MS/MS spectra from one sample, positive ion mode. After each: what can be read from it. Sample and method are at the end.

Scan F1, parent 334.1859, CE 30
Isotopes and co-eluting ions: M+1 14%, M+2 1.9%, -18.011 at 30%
m/z:59.049 rel:372 id:C3H7O+
m/z:69.070 rel:307 id:C5H9+
m/z:95.086 rel:349 id:C7H11+
m/z:97.065 rel:1000 id:C6H9O+
m/z:99.044 rel:411 id:C5H7O2+
m/z:101.060 rel:618 id:C5H9O2+
m/z:109.065 rel:365 id:C7H9O+
m/z:111.081 rel:432 id:C7H11O+
m/z:113.060 rel:838 id:C6H9O2+
m/z:115.075 rel:511 id:C6H11O2+
m/z:131.070 rel:573 id:C6H11O3+
m/z:305.724 rel:287
m/z:311.917 rel:350
What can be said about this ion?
Composition C15H28NO7+; not identified further. tR 1696 s.

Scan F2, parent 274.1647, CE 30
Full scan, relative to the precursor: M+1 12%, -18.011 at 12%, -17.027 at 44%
m/z:101.060 rel:676 id:C5H9O2+
m/z:111.081 rel:501 id:C7H11O+
m/z:113.060 rel:757 id:C6H9O2+
m/z:193.122 rel:1000 id:C12H17O2+
m/z:211.133 rel:841 id:C12H19O3+
m/z:221.116 rel:586 id:C13H17O3+
m/z:239.129 rel:903
m/z:246.204 rel:579
Identity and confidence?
C13H24NO5+; most likely C13H20O5 as [M+NH4]+. No structure assigned. tR 1696 s.
Ranked candidates for C13H20O5 [M+NH4]+: CC1CC(C)(C2OC(=O)C(C)C(O)C2C)OC1=O, p=0.19; CC(=O)C1(C)CC2(O)CC(C)(C(C)=O)OC2(C)O1, p=0.08; other, p=0.73

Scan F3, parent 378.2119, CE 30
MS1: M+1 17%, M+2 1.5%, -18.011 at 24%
m/z:55.054 rel:303 id:C4H7+
m/z:57.033 rel:562 id:C3H5O+
m/z:59.049 rel:267 id:C3H7O+
m/z:71.049 rel:344 id:C4H7O+
m/z:74.096 rel:546
m/z:85.065 rel:314 id:C5H9O+
m/z:97.065 rel:861 id:C6H9O+
m/z:99.044 rel:1000 id:C5H7O2+
m/z:101.059 rel:401 id:C5H9O2+
m/z:111.080 rel:350 id:C7H11O+
m/z:113.060 rel:428 id:C6H9O2+
m/z:115.075 rel:409 id:C6H11O2+
m/z:123.080 rel:458 id:C8H11O+
m/z:131.070 rel:301 id:C6H11O3+
What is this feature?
Composition C17H32NO8+; not identified further. tR 1697 s.

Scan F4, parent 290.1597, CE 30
m/z:101.059 rel:319 id:C5H9O2+
m/z:110.974 rel:169
m/z:127.075 rel:293 id:C7H11O2+
m/z:169.086 rel:1000 id:C9H13O3+
m/z:227.128 rel:318 id:C12H19O4+
What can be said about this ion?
Composition C13H24NO6+; not identified further. tR 1699 s.

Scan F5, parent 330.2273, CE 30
m/z:74.096 rel:519 id:C4H12N+
m/z:88.112 rel:1000 id:C5H14N+
m/z:122.924 rel:459
m/z:198.039 rel:522
m/z:313.882 rel:485
Identity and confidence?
Composition C17H32NO5+; not identified further. tR 1699 s.
Ranked candidates for C17H28O5 [M+NH4]+: Arteether, CCOC1OC2OC3(C)CCC4C(C)CCC(C1C)C24OO3, p=0.26; other, p=0.74

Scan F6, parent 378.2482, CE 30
m/z:52.029 rel:268
m/z:53.893 rel:306
m/z:55.054 rel:453 id:C4H7+
m/z:57.033 rel:481 id:C3H5O+
m/z:61.056 rel:273
m/z:74.096 rel:416
m/z:97.065 rel:679 id:C6H9O+
m/z:99.044 rel:1000 id:C5H7O2+
m/z:111.080 rel:463 id:C7H11O+
m/z:113.060 rel:356 id:C6H9O2+
m/z:203.008 rel:314
m/z:344.056 rel:294
What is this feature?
Composition C18H36NO7+; not identified further. tR 1699 s.

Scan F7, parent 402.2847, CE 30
m/z:74.096 rel:560 id:C4H12N+
m/z:88.112 rel:1000 id:C5H14N+
m/z:97.065 rel:439 id:C6H9O+
m/z:123.081 rel:406 id:C8H11O+
m/z:133.936 rel:400
Best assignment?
Composition C21H40NO6+; not identified further. tR 1699 s.

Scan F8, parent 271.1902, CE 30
m/z:109.101 rel:998 id:C8H13+
m/z:111.044 rel:1000 id:C6H7O2+
m/z:113.060 rel:943 id:C6H9O2+
m/z:158.891 rel:812
Best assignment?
Composition C15H27O4+; not identified further. tR 1699 s.

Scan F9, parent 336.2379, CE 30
m/z:97.065 rel:684 id:C6H9O+
m/z:99.044 rel:566 id:C5H7O2+
m/z:115.076 rel:1000 id:C6H11O2+
m/z:123.081 rel:901 id:C8H11O+
m/z:151.967 rel:447
Identity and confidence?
Composition C16H34NO6+; not identified further. tR 1701 s.

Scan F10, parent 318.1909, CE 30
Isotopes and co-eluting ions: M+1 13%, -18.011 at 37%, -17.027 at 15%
m/z:74.096 rel:154
m/z:95.085 rel:234 id:C7H11+
m/z:97.065 rel:935 id:C6H9O+
m/z:99.044 rel:1000 id:C5H7O2+
m/z:101.059 rel:447 id:C5H9O2+
m/z:109.065 rel:183 id:C7H9O+
m/z:109.101 rel:172 id:C8H13+
m/z:111.080 rel:180 id:C7H11O+
m/z:113.059 rel:454 id:C6H9O2+
m/z:115.075 rel:550 id:C6H11O2+
m/z:123.080 rel:368 id:C8H11O+
m/z:137.096 rel:175 id:C9H13O+
m/z:157.086 rel:399 id:C8H13O3+
m/z:169.086 rel:119 id:C9H13O3+
What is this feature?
C15H28NO6+; most likely C15H24O6 as [M+NH4]+. No structure assigned. tR 1702 s.

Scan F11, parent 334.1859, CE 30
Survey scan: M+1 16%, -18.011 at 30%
m/z:57.034 rel:297 id:C3H5O+
m/z:97.065 rel:1000 id:C6H9O+
m/z:99.044 rel:463 id:C5H7O2+
m/z:101.059 rel:607 id:C5H9O2+
m/z:108.908 rel:235
m/z:109.064 rel:435 id:C7H9O+
m/z:111.080 rel:385 id:C7H11O+
m/z:113.060 rel:879 id:C6H9O2+
m/z:115.075 rel:362 id:C6H11O2+
m/z:123.117 rel:216 id:C9H15+
m/z:131.070 rel:339 id:C6H11O3+
Annotation?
Composition C15H28NO7+; not identified further. tR 1702 s.

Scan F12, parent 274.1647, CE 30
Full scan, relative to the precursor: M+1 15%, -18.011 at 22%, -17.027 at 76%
m/z:64.012 rel:341
m/z:101.060 rel:618 id:C5H9O2+
m/z:111.080 rel:453 id:C7H11O+
m/z:113.060 rel:331 id:C6H9O2+
m/z:122.919 rel:308
m/z:193.122 rel:1000 id:C12H17O2+
m/z:211.133 rel:502 id:C12H19O3+
m/z:221.118 rel:563 id:C13H17O3+
m/z:239.129 rel:616
m/z:243.188 rel:416
What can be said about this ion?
C13H24NO5+; most likely C13H20O5 as [M+NH4]+. No structure assigned. tR 1702 s.

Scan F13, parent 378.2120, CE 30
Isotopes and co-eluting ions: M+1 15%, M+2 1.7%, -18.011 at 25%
m/z:55.054 rel:321 id:C4H7+
m/z:57.033 rel:490 id:C3H5O+
m/z:59.049 rel:281 id:C3H7O+
m/z:71.049 rel:320 id:C4H7O+
m/z:74.096 rel:575
m/z:85.064 rel:263 id:C5H9O+
m/z:97.065 rel:959 id:C6H9O+
m/z:99.044 rel:1000 id:C5H7O2+
m/z:101.059 rel:423 id:C5H9O2+
m/z:111.080 rel:339 id:C7H11O+
m/z:113.059 rel:504 id:C6H9O2+
m/z:115.075 rel:386 id:C6H11O2+
m/z:123.080 rel:394 id:C8H11O+
m/z:141.091 rel:264 id:C8H13O2+
What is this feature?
Composition C17H32NO8+; not identified further. tR 1703 s.

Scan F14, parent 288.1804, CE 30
m/z:50.046 rel:234
m/z:88.076 rel:593 id:C4H10NO+
m/z:99.044 rel:279 id:C5H7O2+
m/z:106.086 rel:1000 id:C4H12NO2+
m/z:113.060 rel:301 id:C6H9O2+
m/z:278.785 rel:258
Identity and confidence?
Composition C14H26NO5+; not identified further. tR 1703 s.

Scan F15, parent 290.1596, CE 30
m/z:113.060 rel:163 id:C6H9O2+
m/z:126.942 rel:156
m/z:127.076 rel:330 id:C7H11O2+
m/z:139.112 rel:160
m/z:169.086 rel:1000 id:C9H13O3+
m/z:216.264 rel:161
m/z:227.127 rel:323 id:C12H19O4+
What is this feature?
Composition C13H24NO6+; not identified further. tR 1705 s.

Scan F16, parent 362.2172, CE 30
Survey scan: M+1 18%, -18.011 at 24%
m/z:57.033 rel:190 id:C3H5O+
m/z:74.096 rel:452
m/z:85.065 rel:181 id:C5H9O+
m/z:88.112 rel:308
m/z:97.065 rel:782 id:C6H9O+
m/z:99.044 rel:1000 id:C5H7O2+
m/z:101.060 rel:377 id:C5H9O2+
m/z:104.992 rel:416
m/z:111.080 rel:347 id:C7H11O+
m/z:113.059 rel:435 id:C6H9O2+
m/z:115.075 rel:347 id:C6H11O2+
m/z:123.080 rel:285 id:C8H11O+
m/z:131.070 rel:221 id:C6H11O3+
m/z:157.086 rel:179 id:C8H13O3+
Which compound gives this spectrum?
Composition C17H32NO7+; not identified further. tR 1706 s.

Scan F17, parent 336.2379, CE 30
m/z:97.064 rel:1000 id:C6H9O+
m/z:101.060 rel:757 id:C5H9O2+
m/z:113.059 rel:491 id:C6H9O2+
m/z:123.080 rel:884 id:C8H11O+
m/z:153.822 rel:436
Annotation?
Composition C16H34NO6+; not identified further. tR 1707 s.

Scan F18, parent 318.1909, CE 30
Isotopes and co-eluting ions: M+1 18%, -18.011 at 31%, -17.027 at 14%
m/z:69.070 rel:146 id:C5H9+
m/z:95.085 rel:206 id:C7H11+
m/z:97.065 rel:870 id:C6H9O+
m/z:99.044 rel:1000 id:C5H7O2+
m/z:101.059 rel:466 id:C5H9O2+
m/z:109.065 rel:169 id:C7H9O+
m/z:109.101 rel:170 id:C8H13+
m/z:111.080 rel:150 id:C7H11O+
m/z:113.059 rel:465 id:C6H9O2+
m/z:115.075 rel:546 id:C6H11O2+
m/z:123.080 rel:387 id:C8H11O+
m/z:137.096 rel:210 id:C9H13O+
m/z:157.086 rel:436 id:C8H13O3+
m/z:169.086 rel:144 id:C9H13O3+
What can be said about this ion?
Composition C15H28NO6+; not identified further. tR 1708 s.

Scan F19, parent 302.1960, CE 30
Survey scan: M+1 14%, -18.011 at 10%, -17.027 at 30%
m/z:89.112 rel:806
m/z:99.044 rel:1000 id:C5H7O2+
m/z:127.076 rel:759 id:C7H11O2+
m/z:282.754 rel:766
What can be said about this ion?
Composition C15H28NO5+; not identified further. tR 1708 s.

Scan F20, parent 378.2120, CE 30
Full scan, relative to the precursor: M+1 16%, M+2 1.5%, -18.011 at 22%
m/z:55.054 rel:303 id:C4H7+
m/z:57.033 rel:609 id:C3H5O+
m/z:59.049 rel:284 id:C3H7O+
m/z:71.049 rel:354 id:C4H7O+
m/z:74.096 rel:505
m/z:88.112 rel:309
m/z:97.065 rel:997 id:C6H9O+
m/z:99.044 rel:1000 id:C5H7O2+
m/z:101.060 rel:471 id:C5H9O2+
m/z:111.080 rel:341 id:C7H11O+
m/z:113.059 rel:498 id:C6H9O2+
m/z:115.075 rel:463 id:C6H11O2+
m/z:123.080 rel:388 id:C8H11O+
m/z:131.070 rel:287 id:C6H11O3+
Annotation?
Composition C17H32NO8+; not identified further. tR 1709 s.

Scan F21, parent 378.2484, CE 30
m/z:57.033 rel:792 id:C3H5O+
m/z:71.049 rel:293 id:C4H7O+
m/z:74.097 rel:463
m/z:82.963 rel:275
m/z:97.065 rel:961 id:C6H9O+
m/z:99.044 rel:1000 id:C5H7O2+
m/z:101.060 rel:387 id:C5H9O2+
m/z:113.059 rel:615 id:C6H9O2+
m/z:115.074 rel:336 id:C6H11O2+
m/z:129.011 rel:286
Which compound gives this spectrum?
Composition C18H36NO7+; not identified further. tR 1711 s.

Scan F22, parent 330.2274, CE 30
m/z:88.112 rel:820 id:C5H14N+
m/z:95.861 rel:735
m/z:103.130 rel:822
m/z:169.086 rel:1000 id:C9H13O3+
What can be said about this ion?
Composition C17H32NO5+; not identified further. tR 1711 s.

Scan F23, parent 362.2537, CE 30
m/z:54.055 rel:495
m/z:69.070 rel:488 id:C5H9+
m/z:74.097 rel:501 id:C4H12N+
m/z:97.064 rel:613 id:C6H9O+
m/z:99.044 rel:1000 id:C5H7O2+
m/z:101.060 rel:595 id:C5H9O2+
m/z:104.991 rel:488
m/z:113.060 rel:830 id:C6H9O2+
m/z:123.081 rel:587 id:C8H11O+
m/z:146.934 rel:450
m/z:303.694 rel:441
Annotation?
Composition C18H36NO6+; not identified further. tR 1712 s.

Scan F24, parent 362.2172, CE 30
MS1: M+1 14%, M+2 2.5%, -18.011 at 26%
m/z:57.033 rel:202 id:C3H5O+
m/z:59.049 rel:178 id:C3H7O+
m/z:74.096 rel:405
m/z:88.112 rel:220
m/z:97.065 rel:775 id:C6H9O+
m/z:99.044 rel:1000 id:C5H7O2+
m/z:101.059 rel:381 id:C5H9O2+
m/z:104.992 rel:348
m/z:111.080 rel:268 id:C7H11O+
m/z:113.059 rel:466 id:C6H9O2+
m/z:115.075 rel:320 id:C6H11O2+
m/z:123.080 rel:317 id:C8H11O+
m/z:131.070 rel:219 id:C6H11O3+
m/z:157.086 rel:180 id:C8H13O3+
What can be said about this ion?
Composition C17H32NO7+; not identified further. tR 1712 s.

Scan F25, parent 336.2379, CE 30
m/z:97.065 rel:747 id:C6H9O+
m/z:100.875 rel:336
m/z:101.059 rel:391 id:C5H9O2+
m/z:115.075 rel:1000 id:C6H11O2+
m/z:123.081 rel:573 id:C8H11O+
m/z:125.059 rel:435 id:C7H9O2+
m/z:305.245 rel:321
Identity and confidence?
Composition C16H34NO6+; not identified further. tR 1713 s.

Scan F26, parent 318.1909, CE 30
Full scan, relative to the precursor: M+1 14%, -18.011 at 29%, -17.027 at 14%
m/z:74.096 rel:157
m/z:95.085 rel:183 id:C7H11+
m/z:97.065 rel:764 id:C6H9O+
m/z:99.044 rel:1000 id:C5H7O2+
m/z:101.059 rel:415 id:C5H9O2+
m/z:109.065 rel:148 id:C7H9O+
m/z:109.101 rel:149 id:C8H13+
m/z:111.080 rel:147 id:C7H11O+
m/z:113.059 rel:372 id:C6H9O2+
m/z:115.075 rel:430 id:C6H11O2+
m/z:123.080 rel:290 id:C8H11O+
m/z:137.096 rel:187 id:C9H13O+
m/z:157.086 rel:379 id:C8H13O3+
m/z:169.085 rel:118 id:C9H13O3+
Identity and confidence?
Composition C15H28NO6+; not identified further. tR 1714 s.

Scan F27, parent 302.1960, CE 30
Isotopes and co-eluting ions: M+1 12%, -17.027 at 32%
m/z:97.065 rel:563 id:C6H9O+
m/z:99.044 rel:1000 id:C5H7O2+
m/z:113.851 rel:437
m/z:180.099 rel:465
Identity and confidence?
Composition C15H28NO5+; not identified further. tR 1714 s.

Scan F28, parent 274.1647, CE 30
m/z:113.060 rel:445 id:C6H9O2+
m/z:193.123 rel:1000 id:C12H17O2+
m/z:211.134 rel:617
m/z:221.118 rel:546 id:C13H17O3+
m/z:239.127 rel:823 id:C13H19O4+
m/z:257.139 rel:629
Annotation?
C13H24NO5+; most likely C13H20O5 as [M+NH4]+. No structure assigned. tR 1714 s.

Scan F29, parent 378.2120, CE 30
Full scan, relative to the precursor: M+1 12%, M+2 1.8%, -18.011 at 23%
m/z:55.054 rel:295 id:C4H7+
m/z:57.033 rel:545 id:C3H5O+
m/z:59.049 rel:296 id:C3H7O+
m/z:71.049 rel:281 id:C4H7O+
m/z:74.096 rel:538
m/z:85.065 rel:299 id:C5H9O+
m/z:97.065 rel:877 id:C6H9O+
m/z:99.044 rel:1000 id:C5H7O2+
m/z:101.059 rel:383 id:C5H9O2+
m/z:111.080 rel:334 id:C7H11O+
m/z:113.059 rel:447 id:C6H9O2+
m/z:115.075 rel:462 id:C6H11O2+
m/z:123.080 rel:444 id:C8H11O+
m/z:131.070 rel:322 id:C6H11O3+
What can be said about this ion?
Composition C17H32NO8+; not identified further. tR 1715 s.

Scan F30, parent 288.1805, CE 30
m/z:62.944 rel:212
m/z:88.076 rel:608 id:C4H10NO+
m/z:106.086 rel:1000 id:C4H12NO2+
m/z:113.059 rel:232 id:C6H9O2+
Which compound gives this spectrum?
Composition C14H26NO5+; not identified further. tR 1716 s.

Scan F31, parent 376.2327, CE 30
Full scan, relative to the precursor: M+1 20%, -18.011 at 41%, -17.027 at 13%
m/z:59.060 rel:458
m/z:74.096 rel:401
m/z:88.112 rel:1000
m/z:97.064 rel:770 id:C6H9O+
m/z:99.044 rel:847 id:C5H7O2+
m/z:101.059 rel:353 id:C5H9O2+
m/z:109.065 rel:210 id:C7H9O+
m/z:111.044 rel:214 id:C6H7O2+
m/z:111.080 rel:254 id:C7H11O+
m/z:113.059 rel:625 id:C6H9O2+
m/z:115.075 rel:391 id:C6H11O2+
m/z:123.080 rel:444 id:C8H11O+
m/z:157.086 rel:307 id:C8H13O3+
m/z:169.086 rel:240 id:C9H13O3+
Which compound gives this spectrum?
Ion formula probably C18H34NO7+. tR 1717 s.

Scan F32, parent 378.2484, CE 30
m/z:57.033 rel:489 id:C3H5O+
m/z:59.060 rel:345
m/z:74.096 rel:680
m/z:97.065 rel:1000 id:C6H9O+
m/z:99.044 rel:594 id:C5H7O2+
m/z:101.059 rel:652 id:C5H9O2+
m/z:113.059 rel:624 id:C6H9O2+
m/z:115.075 rel:650 id:C6H11O2+
m/z:123.080 rel:551 id:C8H11O+
m/z:167.863 rel:362
m/z:177.153 rel:376
m/z:243.884 rel:435
Identity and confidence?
Composition C18H36NO7+; not identified further. tR 1717 s.

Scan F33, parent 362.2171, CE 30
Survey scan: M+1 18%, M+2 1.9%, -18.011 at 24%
m/z:55.054 rel:206 id:C4H7+
m/z:71.049 rel:187 id:C4H7O+
m/z:74.096 rel:444
m/z:88.112 rel:306
m/z:97.065 rel:762 id:C6H9O+
m/z:99.044 rel:1000 id:C5H7O2+
m/z:101.060 rel:401 id:C5H9O2+
m/z:104.992 rel:441
m/z:111.080 rel:313 id:C7H11O+
m/z:113.060 rel:609 id:C6H9O2+
m/z:115.075 rel:356 id:C6H11O2+
m/z:123.080 rel:305 id:C8H11O+
m/z:131.070 rel:207 id:C6H11O3+
m/z:157.085 rel:267 id:C8H13O3+
Identity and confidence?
Composition C17H32NO7+; not identified further. tR 1718 s.

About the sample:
Acquired on: Thermo Orbitrap ID-X Tribrid
Method: positive mode lipidomics, C18
Run type: pooled QC
Sample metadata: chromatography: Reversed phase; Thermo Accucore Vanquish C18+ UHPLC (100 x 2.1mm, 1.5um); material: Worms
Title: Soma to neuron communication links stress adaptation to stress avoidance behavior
